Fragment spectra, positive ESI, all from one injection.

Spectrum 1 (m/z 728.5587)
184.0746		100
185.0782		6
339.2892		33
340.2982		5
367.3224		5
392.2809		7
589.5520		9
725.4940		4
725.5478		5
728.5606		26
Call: Fragment formulas: 339.2892 C21H39O3+, 184.0746 C5H15NO4P+. Ion formula C41H79NO7P+; adduct and structure open. Class: Glycerophospholipids. (p = 0.98). It comes off at 10.9 min.

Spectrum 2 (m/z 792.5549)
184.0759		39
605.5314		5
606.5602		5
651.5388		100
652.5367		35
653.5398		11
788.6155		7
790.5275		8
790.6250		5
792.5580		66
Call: Ion formula C45H79NO8P+; adduct and structure open. Class: Glycerophospholipids. (p = 1.00). It comes off at 12.7 min.

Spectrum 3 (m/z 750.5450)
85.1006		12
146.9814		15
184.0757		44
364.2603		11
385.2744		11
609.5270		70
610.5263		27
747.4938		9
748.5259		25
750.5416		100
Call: Fragments: 184.0757 C12H10NO+, 85.1006 C6H13+. Ion formula C43H77NO7P+; adduct and structure open. Class: Glycerophospholipids. (p = 0.93). It comes off at 11.6 min.

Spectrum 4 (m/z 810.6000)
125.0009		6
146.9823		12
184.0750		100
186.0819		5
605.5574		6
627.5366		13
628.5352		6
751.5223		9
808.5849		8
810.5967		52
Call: Ion formula C44H86NNaO8P+; adduct and structure open. Class: Glycerophospholipids. (p = 0.95). It comes off at 10.3 min.

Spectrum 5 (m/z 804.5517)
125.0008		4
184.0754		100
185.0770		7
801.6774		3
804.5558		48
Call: Peaks explained: 184.0754 C5H15NO4P+, 125.0008 C2H6O4P+. Fragments are those of a phosphatidylcholine. Mass fits PC 38:7, C46H78NO8P, as [M+H]+. It comes off at 10.2 min.

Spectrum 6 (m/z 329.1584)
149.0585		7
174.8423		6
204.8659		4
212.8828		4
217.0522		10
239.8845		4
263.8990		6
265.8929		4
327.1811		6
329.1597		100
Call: No annotation. It comes off at 12.2 min.

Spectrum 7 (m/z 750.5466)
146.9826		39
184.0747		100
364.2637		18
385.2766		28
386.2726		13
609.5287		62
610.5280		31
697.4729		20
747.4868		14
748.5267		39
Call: Ion formula C43H77NO7P+; adduct and structure open. Class: Glycerophospholipids. (p = 0.93). It comes off at 11.5 min.

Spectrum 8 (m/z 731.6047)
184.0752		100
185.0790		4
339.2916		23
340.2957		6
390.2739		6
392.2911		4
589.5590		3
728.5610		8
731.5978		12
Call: Assigned ions: 339.2916 C21H39O3+, 184.0752 C5H15NO4P+. Fragments are those of a sphingomyelin. Mass fits SM 36:1;O2, C41H83N2O6P, as [M+H]+. It comes off at 10.8 min.

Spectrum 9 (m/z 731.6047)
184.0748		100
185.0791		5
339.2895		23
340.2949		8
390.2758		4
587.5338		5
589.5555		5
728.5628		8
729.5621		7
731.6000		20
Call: Fragment formulas: 339.2895 C21H39O3+, 184.0748 C5H15NO4P+. [M+H]+ of SM 36:1;O2, C41H83N2O6P (rule-based lipid annotation). It comes off at 10.8 min.

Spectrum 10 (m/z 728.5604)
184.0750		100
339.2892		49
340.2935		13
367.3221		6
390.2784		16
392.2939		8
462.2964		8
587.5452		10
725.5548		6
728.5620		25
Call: Fragments: 390.2784 C20H41NO4P+, 339.2892 C21H39O3+, 184.0750 C5H15NO4P+. Ion formula C41H79NO7P+; adduct and structure open. Class: Glycerophospholipids. (p = 0.98). It comes off at 10.7 min.

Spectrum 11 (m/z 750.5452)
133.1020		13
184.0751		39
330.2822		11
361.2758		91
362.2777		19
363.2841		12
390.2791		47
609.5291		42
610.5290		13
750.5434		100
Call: Main product ions: 361.2758 C23H37O3+, 330.2822 C22H36NO+, 184.0751 C5H15NO4P+, 133.1020 C10H13+. Ion formula C43H77NO7P+; adduct and structure open. Class: Glycerophospholipids. (p = 1.00). It comes off at 11.9 min.

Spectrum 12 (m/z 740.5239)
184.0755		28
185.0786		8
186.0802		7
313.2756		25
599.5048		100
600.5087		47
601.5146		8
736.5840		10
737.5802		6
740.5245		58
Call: Main product ions: 599.5048 C39H67O4+, 313.2756 C19H37O3+. Ion formula C41H75NO8P+; adduct and structure open. Class: Glycerophospholipids. (p = 1.00). It comes off at 11.1 min.

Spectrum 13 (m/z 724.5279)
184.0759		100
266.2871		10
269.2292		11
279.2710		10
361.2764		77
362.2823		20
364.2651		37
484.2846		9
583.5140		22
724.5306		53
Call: Peaks explained: 361.2764 C23H37O3+, 184.0759 C12H10NO+. Ion formula C41H75NO7P+; adduct and structure open. Class: Glycerophospholipids. (p = 0.99). It comes off at 11.6 min.

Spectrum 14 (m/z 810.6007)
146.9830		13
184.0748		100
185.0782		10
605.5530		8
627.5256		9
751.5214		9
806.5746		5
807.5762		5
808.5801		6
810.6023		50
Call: Main product ions: 605.5530 C39H73O4+, 184.0748 C5H15NO4P+. Lipid PC 38:4 (C46H84NO8P, [M+H]+); chains and positions are not fixed. (p = 0.90). It comes off at 10.3 min.

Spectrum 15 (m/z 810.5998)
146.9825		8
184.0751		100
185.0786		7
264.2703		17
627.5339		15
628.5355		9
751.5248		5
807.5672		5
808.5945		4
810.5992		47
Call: Assigned ions: 628.5355 C40H70NO4+, 264.2703 C18H34N+, 184.0751 C5H15NO4P+. Ion C46H85NO8P+, likely [M+H]+ of C46H84NO8P; structure open. Class: Glycerophospholipids. (p = 0.92). It comes off at 10.5 min.

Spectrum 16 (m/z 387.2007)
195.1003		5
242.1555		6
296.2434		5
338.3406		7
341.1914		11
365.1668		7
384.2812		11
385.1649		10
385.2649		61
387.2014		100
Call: No confident match or formula. It comes off at 12.0 min.

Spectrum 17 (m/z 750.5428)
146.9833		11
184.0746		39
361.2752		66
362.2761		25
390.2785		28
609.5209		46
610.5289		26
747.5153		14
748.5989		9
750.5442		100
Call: Assigned ions: 390.2785 C20H41NO4P+, 361.2752 C23H37O3+, 184.0746 C5H15NO4P+. Ion formula C43H77NO7P+; adduct and structure open. Class: Glycerophospholipids. (p = 1.00). It comes off at 11.8 min.

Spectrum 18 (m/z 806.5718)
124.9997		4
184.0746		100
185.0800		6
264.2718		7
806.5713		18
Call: Assigned ions: 264.2718 C18H34N+, 184.0746 C5H15NO4P+, 124.9997 C2H6O4P+. Ion C46H81NO8P+, likely [M+H]+ of C46H80NO8P; structure open. Class: Glycerophospholipids. (p = 0.91). It comes off at 11.0 min.

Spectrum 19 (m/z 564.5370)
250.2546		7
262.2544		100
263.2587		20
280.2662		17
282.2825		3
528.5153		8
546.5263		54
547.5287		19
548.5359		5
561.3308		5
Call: Fragments: 546.5263 C36H68NO2+, 262.2544 C18H32N+. Ion C36H70NO3+, likely [M+H]+ of C36H69NO3; structure open. Class: Sphingolipids. (p = 1.00). It comes off at 12.2 min.

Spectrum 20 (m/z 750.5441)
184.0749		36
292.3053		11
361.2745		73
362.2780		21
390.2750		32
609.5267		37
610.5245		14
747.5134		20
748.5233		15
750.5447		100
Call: Main product ions: 361.2745 C23H37O3+, 184.0749 C5H15NO4P+. Ion formula C43H77NO7P+; adduct and structure open. Class: Glycerophospholipids. (p = 1.00). It comes off at 11.8 min.

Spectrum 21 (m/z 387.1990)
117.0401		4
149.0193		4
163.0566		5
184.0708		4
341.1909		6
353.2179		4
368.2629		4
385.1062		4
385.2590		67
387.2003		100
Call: No confident match or formula. It comes off at 12.4 min.

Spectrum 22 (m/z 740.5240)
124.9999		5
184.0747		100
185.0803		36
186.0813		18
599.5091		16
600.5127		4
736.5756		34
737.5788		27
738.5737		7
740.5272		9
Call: Main product ions: 599.5091 C39H67O4+, 184.0747 C5H15NO4P+, 124.9999 C2H6O4P+. Ion formula C41H75NO8P+; adduct and structure open. Class: Glycerophospholipids. (p = 0.97). It comes off at 11.3 min.

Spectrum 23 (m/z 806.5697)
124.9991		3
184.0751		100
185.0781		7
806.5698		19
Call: Lipid: PC 38:6 (C46H80NO8P, [M+H]+). It comes off at 12.2 min.

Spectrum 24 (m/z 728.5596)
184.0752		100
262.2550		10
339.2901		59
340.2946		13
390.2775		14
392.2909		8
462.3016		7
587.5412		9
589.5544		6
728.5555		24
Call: Assigned ions: 390.2775 C20H41NO4P+, 339.2901 C21H39O3+, 262.2550 C18H32N+, 184.0752 C5H15NO4P+. Ion formula C41H79NO7P+; adduct and structure open. Class: Glycerophospholipids. (p = 0.98). It comes off at 10.6 min.

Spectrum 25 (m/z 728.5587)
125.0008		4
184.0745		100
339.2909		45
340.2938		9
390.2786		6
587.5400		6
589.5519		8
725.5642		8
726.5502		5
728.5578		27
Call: Fragments: 587.5400 C39H71O3+, 339.2909 C21H39O3+, 184.0745 C5H15NO4P+, 125.0008 C2H6O4P+. Ion formula C41H79NO7P+; adduct and structure open. Class: Glycerophospholipids. (p = 0.98). It comes off at 10.9 min.

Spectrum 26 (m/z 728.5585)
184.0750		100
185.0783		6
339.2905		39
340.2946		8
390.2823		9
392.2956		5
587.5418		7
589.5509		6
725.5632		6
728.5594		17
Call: Fragments: 587.5418 C39H71O3+, 390.2823 C27H36NO+, 339.2905 C21H39O3+, 184.0750 C5H15NO4P+. Ion formula C41H79NO7P+; adduct and structure open. Class: Glycerophospholipids. (p = 0.98). It comes off at 10.8 min.

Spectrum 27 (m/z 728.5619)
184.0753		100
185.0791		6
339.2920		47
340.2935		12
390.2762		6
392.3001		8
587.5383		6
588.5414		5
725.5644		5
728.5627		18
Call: Main product ions: 339.2920 C21H39O3+, 184.0753 C5H15NO4P+. Ion formula C41H79NO7P+; adduct and structure open. Class: Glycerophospholipids. (p = 0.98). It comes off at 10.7 min.

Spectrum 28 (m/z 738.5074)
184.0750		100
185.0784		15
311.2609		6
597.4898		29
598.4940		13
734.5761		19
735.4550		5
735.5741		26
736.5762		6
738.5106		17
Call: Fragments: 311.2609 C19H35O3+, 184.0750 C5H15NO4P+. Ion formula C41H73NO8P+; adduct and structure open. Class: Glycerophospholipids. (p = 0.99). It comes off at 10.1 min.

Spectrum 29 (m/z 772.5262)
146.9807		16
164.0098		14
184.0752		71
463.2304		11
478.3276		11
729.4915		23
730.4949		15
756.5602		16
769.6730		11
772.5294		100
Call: Ion formula C43H76NNaO7P+; adduct and structure open. Class: Glycerophospholipids. Another ion of the same compound would help confirm this. (p = 0.97). It comes off at 12.0 min.

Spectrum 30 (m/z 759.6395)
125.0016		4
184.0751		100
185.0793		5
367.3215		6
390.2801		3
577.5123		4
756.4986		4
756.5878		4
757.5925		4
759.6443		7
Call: Peaks explained: 367.3215 C23H43O3+, 184.0751 C5H15NO4P+. sphingomyelin; SM 38:1;O2; C43H87N2O6P; [M+H]+. It comes off at 10.6 min.

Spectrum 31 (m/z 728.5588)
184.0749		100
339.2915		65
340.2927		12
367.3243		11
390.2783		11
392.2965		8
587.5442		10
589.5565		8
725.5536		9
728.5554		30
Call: Fragment formulas: 339.2915 C21H39O3+, 184.0749 C5H15NO4P+. Ion formula C41H79NO7P+; adduct and structure open. Class: Glycerophospholipids. (p = 0.98). It comes off at 10.7 min.

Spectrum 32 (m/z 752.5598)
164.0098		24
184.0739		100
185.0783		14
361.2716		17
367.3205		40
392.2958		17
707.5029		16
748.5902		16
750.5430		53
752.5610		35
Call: Fragments: 707.5029 C41H72O7P+, 367.3205 C23H43O3+, 184.0739 C5H15NO4P+. Ion formula probably C43H79NO7P+. Class: Glycerophospholipids. (p = 0.74). It comes off at 10.4 min.

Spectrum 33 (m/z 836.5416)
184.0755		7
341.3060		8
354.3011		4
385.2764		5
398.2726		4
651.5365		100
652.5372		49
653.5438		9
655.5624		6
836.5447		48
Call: Main product ions: 385.2764 C25H37O3+, 341.3060 C21H41O3+. Fragments are those of a phosphatidylserine. Mass fits PS 40:6, C46H78NO10P, as [M+H]+. It comes off at 10.3 min.

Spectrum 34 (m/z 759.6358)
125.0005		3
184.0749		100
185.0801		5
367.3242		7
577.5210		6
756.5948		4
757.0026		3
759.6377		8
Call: [M+H]+ of SM 38:1;O2, C43H87N2O6P (rule-based lipid annotation). It comes off at 10.7 min.

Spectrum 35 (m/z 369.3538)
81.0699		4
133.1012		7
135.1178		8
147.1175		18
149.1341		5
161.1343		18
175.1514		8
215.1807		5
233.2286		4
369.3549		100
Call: Main product ions: 161.1343 C12H17+, 147.1175 C11H15+. Ion formula C27H45+; adduct and structure open. Class: Steroids and steroid derivatives. (p = 1.00). It comes off at 11.4 min.

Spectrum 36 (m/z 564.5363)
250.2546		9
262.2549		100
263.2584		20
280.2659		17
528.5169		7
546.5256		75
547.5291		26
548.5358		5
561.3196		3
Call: Peaks explained: 546.5256 C36H68NO2+, 262.2549 C18H32N+. Ion C36H70NO3+, likely [M+H]+ of C36H69NO3; structure open. Class: Sphingolipids. (p = 1.00). It comes off at 12.2 min.

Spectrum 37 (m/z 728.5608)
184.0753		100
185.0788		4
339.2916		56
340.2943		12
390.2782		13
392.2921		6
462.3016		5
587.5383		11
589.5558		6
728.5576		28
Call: Fragment formulas: 390.2782 C20H41NO4P+, 339.2916 C21H39O3+, 184.0753 C5H15NO4P+. Ion formula C41H79NO7P+; adduct and structure open. Class: Glycerophospholipids. (p = 0.98). It comes off at 10.1 min.

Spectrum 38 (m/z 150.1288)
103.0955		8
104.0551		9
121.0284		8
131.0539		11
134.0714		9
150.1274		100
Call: No confident match or formula. It comes off at 10.2 min.

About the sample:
Organism or sample type: Mus musculus
MS platform: Bruker impact HD (Q-TOF)
Preparation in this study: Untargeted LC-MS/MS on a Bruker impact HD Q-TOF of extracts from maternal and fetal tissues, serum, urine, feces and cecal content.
Material: maternal brain
Time: embryonic day 17.5
Project: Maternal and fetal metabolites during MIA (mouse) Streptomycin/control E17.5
